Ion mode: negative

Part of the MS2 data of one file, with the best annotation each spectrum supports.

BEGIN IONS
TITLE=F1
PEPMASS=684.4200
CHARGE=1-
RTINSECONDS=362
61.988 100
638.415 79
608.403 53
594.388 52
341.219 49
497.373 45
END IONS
The ion is C33H58N5O10-.
Peak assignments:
  638.415 = C32H56N5O8- (loss of CH2O2)
  608.403 = C31H54N5O7- (loss of C2H4O3)
  594.388 = C30H52N5O7- (loss of C3H6O3)

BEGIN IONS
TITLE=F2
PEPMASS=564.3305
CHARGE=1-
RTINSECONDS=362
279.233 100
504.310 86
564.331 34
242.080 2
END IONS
LPC 18:2, C26H50NO7P, [M+HCOO]-; lysophosphatidylcholine by its class-specific fragments. The chain is known only by its carbons and double bonds.
Peak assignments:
  564.331 = precursor
  504.310 = C25H47NO7P- (loss of C2H4O2)
  279.233 = C18H31O2-

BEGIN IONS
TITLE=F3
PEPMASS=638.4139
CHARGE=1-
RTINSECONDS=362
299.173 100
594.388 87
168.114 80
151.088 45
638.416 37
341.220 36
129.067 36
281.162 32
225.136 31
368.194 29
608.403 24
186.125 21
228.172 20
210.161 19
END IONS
Likely formula C32H57N5O8 ([M-H]-, ion C32H56N5O8-).
Peak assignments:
  638.416 = precursor
  608.403 = C31H54N5O7- (loss of CH2O)
  594.388 = C30H52N5O7- (loss of C2H4O)
  368.194 = C16H26N5O5-
  341.220 = C16H29N4O4-
  299.173 = C13H23N4O4-
  281.162 = C13H21N4O3-
  228.172 = C11H22N3O2-
  225.136 = C10H17N4O2-
  210.161 = C11H20N3O-
  186.125 = C8H16N3O2-
  168.114 = C8H14N3O-
  151.088 = C8H11N2O-
  129.067 = C5H9N2O2-
